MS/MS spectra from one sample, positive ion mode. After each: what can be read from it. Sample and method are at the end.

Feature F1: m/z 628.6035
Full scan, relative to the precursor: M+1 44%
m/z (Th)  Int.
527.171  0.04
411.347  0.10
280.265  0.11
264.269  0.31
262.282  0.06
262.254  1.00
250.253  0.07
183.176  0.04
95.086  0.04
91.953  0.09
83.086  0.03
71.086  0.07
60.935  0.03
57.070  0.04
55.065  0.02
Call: [M+H-H2O]+ of Cer 42:3;O2, C42H79NO3 (rule-based lipid annotation). Observed at 15.3 min. Collision energy 27.5.
Fragment ions: m/z 280.265 C18H34NO+; m/z 264.269 C18H34N+; m/z 262.254 C18H32N+; m/z 250.253 C17H32N+; m/z 183.176 C12H23O+; m/z 71.086 C5H11+

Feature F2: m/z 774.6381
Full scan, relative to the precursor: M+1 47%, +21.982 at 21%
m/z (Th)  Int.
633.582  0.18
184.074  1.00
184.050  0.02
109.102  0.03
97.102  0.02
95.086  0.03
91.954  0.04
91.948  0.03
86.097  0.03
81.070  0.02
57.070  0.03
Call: Lipid: PC O-36:1 (C44H88NO7P, [M+H]+). Observed at 15.3 min. Collision energy 27.5.
Fragment ions: m/z 633.582 C41H77O4+; m/z 184.074 C5H15NO4P+

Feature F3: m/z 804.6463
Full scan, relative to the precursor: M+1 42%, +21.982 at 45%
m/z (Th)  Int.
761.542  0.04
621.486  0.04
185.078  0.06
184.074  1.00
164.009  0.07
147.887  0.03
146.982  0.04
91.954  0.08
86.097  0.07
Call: C45H91NO8P+; most likely C45H90NO8P as [M+H]+. No structure assigned. (p = 0.97). Observed at 15.0 min. Collision energy 27.5.
Fragment ions: m/z 621.486 C34H70O7P+; m/z 184.074 C5H15NO4P+; m/z 86.097 C5H12N+

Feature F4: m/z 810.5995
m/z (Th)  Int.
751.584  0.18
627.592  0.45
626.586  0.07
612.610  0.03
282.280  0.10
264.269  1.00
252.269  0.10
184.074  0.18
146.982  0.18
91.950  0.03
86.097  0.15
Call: [M+Na]+ of PC 36:1, C44H86NO8P. Another ion of the same compound would help confirm this. (p = 0.91). Observed at 15.2 min. Collision energy 27.5.
Fragment ions: m/z 627.592 C39H79O5+; m/z 282.280 C18H36NO+; m/z 252.269 C17H34N+; m/z 146.982 C2H5NaO4P+; m/z 86.097 C5H12N+

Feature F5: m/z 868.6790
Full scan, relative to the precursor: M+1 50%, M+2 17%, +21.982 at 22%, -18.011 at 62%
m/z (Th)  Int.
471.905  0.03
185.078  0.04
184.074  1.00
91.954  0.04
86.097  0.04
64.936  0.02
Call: phosphatidylcholine; PC 42:3; C50H94NO8P; [M+H]+. Observed at 15.3 min. Collision energy 27.5.
Fragment ions: m/z 184.074 C5H15NO4P+

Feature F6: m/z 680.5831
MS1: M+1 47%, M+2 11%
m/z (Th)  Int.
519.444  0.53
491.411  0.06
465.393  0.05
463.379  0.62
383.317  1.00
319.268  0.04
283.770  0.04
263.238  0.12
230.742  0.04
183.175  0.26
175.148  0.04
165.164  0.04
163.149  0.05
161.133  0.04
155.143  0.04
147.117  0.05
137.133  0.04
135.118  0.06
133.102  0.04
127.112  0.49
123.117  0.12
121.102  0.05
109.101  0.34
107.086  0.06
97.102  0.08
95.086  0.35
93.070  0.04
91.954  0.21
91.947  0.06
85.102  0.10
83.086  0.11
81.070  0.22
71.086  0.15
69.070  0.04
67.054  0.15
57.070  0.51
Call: [M+NH4]+ of TG 38:2, C41H74O6 (rule-based lipid annotation). Observed at 15.3 min. Collision energy 27.5.
Fragment ions: m/z 519.444 C33H59O4+; m/z 491.411 C31H55O4+; m/z 465.393 C29H53O4+; m/z 463.379 C29H51O4+; m/z 383.317 C23H43O4+; m/z 263.238 C18H31O+; m/z 183.175 C12H23O+; m/z 175.148 C13H19+; m/z 165.164 C12H21+; m/z 163.149 C12H19+; m/z 155.143 C10H19O+; m/z 147.117 C11H15+; m/z 137.133 C10H17+; m/z 135.118 C10H15+; m/z 133.102 C10H13+; m/z 127.112 C8H15O+; m/z 123.117 C9H15+; m/z 121.102 C9H13+; m/z 109.101 C8H13+; m/z 107.086 C8H11+; m/z 97.102 C7H13+; m/z 95.086 C7H11+; m/z 93.070 C7H9+; m/z 85.102 C6H13+; m/z 83.086 C6H11+; m/z 81.070 C6H9+; m/z 71.086 C5H11+; m/z 69.070 C5H9+; m/z 67.054 C5H7+; m/z 57.070 C4H9+

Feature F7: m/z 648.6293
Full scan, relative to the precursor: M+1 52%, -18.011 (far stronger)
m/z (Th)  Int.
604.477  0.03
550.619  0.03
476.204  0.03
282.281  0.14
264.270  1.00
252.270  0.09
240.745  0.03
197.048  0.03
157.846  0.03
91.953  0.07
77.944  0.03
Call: Cer 18:1;O2/24:1, C42H81NO3, [M+H]+; ceramide by its class-specific fragments. Observed at 15.3 min. Collision energy 27.5.
Fragment ions: m/z 282.281 C18H36NO+; m/z 264.270 C18H34N+; m/z 252.270 C17H34N+

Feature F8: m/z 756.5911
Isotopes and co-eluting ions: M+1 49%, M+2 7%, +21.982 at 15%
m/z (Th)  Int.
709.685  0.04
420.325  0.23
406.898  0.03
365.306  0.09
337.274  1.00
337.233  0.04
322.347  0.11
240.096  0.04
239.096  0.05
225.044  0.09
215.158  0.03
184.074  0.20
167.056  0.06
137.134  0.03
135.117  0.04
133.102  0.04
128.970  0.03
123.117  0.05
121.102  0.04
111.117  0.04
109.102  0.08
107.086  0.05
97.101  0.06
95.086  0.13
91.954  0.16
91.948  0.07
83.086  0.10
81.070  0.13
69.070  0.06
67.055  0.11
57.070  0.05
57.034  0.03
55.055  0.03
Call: Ion formula C43H83NO7P+; adduct and structure open. Likely class: Glycerophospholipids. (p = 1.00). Observed at 15.0 min. Collision energy 27.5.
Fragment ions: m/z 420.325 C22H47NO4P+; m/z 365.306 C23H41O3+; m/z 337.274 C21H37O3+; m/z 322.347 C22H44N+; m/z 184.074 C5H15NO4P+; m/z 133.102 C10H13+; m/z 123.117 C9H15+; m/z 111.117 C8H15+; m/z 109.102 C8H13+; m/z 107.086 C8H11+; m/z 97.101 C7H13+; m/z 95.086 C7H11+; m/z 83.086 C6H11+; m/z 81.070 C6H9+; m/z 69.070 C5H9+; m/z 67.055 C5H7+; m/z 57.070 C4H9+

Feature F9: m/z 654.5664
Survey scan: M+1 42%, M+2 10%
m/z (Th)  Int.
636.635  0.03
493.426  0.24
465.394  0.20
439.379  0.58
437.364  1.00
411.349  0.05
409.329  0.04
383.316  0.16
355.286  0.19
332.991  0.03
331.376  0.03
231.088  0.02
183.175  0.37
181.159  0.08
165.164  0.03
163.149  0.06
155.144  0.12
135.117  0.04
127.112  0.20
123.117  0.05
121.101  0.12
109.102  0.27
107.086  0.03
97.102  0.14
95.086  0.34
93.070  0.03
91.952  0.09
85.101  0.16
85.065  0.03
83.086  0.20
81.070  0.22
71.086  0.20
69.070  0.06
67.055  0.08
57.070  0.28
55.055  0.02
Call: triacylglycerol; TG 36:1; C39H72O6; [M+NH4]+. Sum composition; the individual chains are not resolved. Observed at 15.0 min. Collision energy 27.5.
Fragment ions: m/z 493.426 C31H57O4+; m/z 465.394 C29H53O4+; m/z 439.379 C27H51O4+; m/z 437.364 C27H49O4+; m/z 411.349 C25H47O4+; m/z 383.316 C23H43O4+; m/z 355.286 C21H39O4+; m/z 183.175 C12H23O+; m/z 181.159 C12H21O+; m/z 163.149 C12H19+; m/z 155.144 C10H19O+; m/z 135.117 C10H15+; m/z 127.112 C8H15O+; m/z 123.117 C9H15+; m/z 121.101 C9H13+; m/z 109.102 C8H13+; m/z 97.102 C7H13+; m/z 95.086 C7H11+; m/z 85.101 C6H13+; m/z 83.086 C6H11+; m/z 81.070 C6H9+; m/z 71.086 C5H11+; m/z 69.070 C5H9+; m/z 67.055 C5H7+; m/z 57.070 C4H9+

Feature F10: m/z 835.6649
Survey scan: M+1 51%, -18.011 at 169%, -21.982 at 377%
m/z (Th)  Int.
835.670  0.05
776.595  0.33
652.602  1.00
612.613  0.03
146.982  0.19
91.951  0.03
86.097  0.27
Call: [M+Na]+ of SM 42:2;O2, C47H93N2O6P. (p = 0.96). Observed at 15.1 min. Collision energy 27.5.
Fragment ions: m/z 835.670 C47H93N2NaO6P+ (precursor); m/z 776.595 C44H84NNaO6P+ (loss of C3H9N); m/z 146.982 C2H5NaO4P+; m/z 86.097 C5H12N+

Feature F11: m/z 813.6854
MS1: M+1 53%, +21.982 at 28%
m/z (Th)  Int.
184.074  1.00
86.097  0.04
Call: C47H94N2O6P+; most likely C47H93N2O6P as [M+H]+. No structure assigned. (p = 0.99). Observed at 15.3 min. Collision energy 27.5.
Fragment ions: m/z 184.074 C5H15NO4P+

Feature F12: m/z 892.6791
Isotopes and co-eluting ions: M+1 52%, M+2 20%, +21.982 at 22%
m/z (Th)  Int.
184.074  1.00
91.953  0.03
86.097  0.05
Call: Lipid: PC 44:5 (C52H94NO8P, [M+H]+). Observed at 15.2 min. Collision energy 27.5.
Fragment ions: m/z 184.074 C5H15NO4P+; m/z 86.097 C5H12N+

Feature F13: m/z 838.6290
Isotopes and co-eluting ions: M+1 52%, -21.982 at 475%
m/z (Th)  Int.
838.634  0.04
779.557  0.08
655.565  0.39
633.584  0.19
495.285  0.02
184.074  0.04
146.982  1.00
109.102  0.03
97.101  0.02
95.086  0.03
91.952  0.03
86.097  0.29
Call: [M+Na]+ of PC 38:1, C46H90NO8P. Another ion of the same compound would help confirm this. (p = 0.92). Observed at 15.1 min. Collision energy 27.5.
Fragment ions: m/z 838.634 C46H90NNaO8P+ (precursor); m/z 779.557 C43H81NaO8P+ (loss of C3H9N); m/z 146.982 C2H5NaO4P+; m/z 86.097 C5H12N+

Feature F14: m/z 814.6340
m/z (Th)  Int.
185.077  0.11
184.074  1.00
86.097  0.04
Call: C46H89NO8P+; most likely C46H88NO8P as [M+H]+. No structure assigned. (p = 1.00). Observed at 15.3 min. Collision energy 27.5.
Fragment ions: m/z 184.074 C5H15NO4P+

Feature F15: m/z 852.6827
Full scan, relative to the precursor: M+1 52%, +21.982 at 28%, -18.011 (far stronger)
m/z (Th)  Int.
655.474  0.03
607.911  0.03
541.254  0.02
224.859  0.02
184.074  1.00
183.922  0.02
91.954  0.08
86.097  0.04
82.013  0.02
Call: [M+H]+ of PC O-42:4, C50H94NO7P (rule-based lipid annotation). Observed at 15.2 min. Collision energy 27.5.
Fragment ions: m/z 184.074 C5H15NO4P+; m/z 86.097 C5H12N+

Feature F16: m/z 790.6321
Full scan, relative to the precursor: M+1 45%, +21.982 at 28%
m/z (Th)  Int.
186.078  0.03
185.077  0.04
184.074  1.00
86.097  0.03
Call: Lipid: PC 36:0 (C44H88NO8P, [M+H]+). Sum composition; the individual chains are not resolved. Observed at 15.2 min. Collision energy 27.5.
Fragment ions: m/z 184.074 C5H15NO4P+

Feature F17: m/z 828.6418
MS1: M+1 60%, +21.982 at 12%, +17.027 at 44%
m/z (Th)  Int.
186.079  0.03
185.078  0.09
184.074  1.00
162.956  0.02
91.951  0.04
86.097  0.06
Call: C47H91NO8P+; most likely C47H90NO8P as [M+H]+. No structure assigned. (p = 0.93). Observed at 15.0 min. Collision energy 27.5.
Fragment ions: m/z 184.074 C5H15NO4P+; m/z 86.097 C5H12N+

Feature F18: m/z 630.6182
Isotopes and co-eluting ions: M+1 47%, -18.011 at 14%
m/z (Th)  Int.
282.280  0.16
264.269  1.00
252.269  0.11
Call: [M+H-H2O]+ of Cer 18:1;O2/24:1, C42H81NO3 (rule-based lipid annotation). Observed at 15.2 min. Collision energy 27.5.
Fragment ions: m/z 282.280 C18H36NO+; m/z 264.269 C18H34N+; m/z 252.269 C17H34N+

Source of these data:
Organism or sample type: Mus musculus
Instrument: Thermo Q Exactive Orbitrap
Treatment: vehicle
Medium: linoleic acid-enriched diet
Material: blood plasma
Run details: chromatography: Reversed phase; Thermo Acclaim C30 (150 x 2.1mm,3um); diet: LA; sample source: Plasma
Data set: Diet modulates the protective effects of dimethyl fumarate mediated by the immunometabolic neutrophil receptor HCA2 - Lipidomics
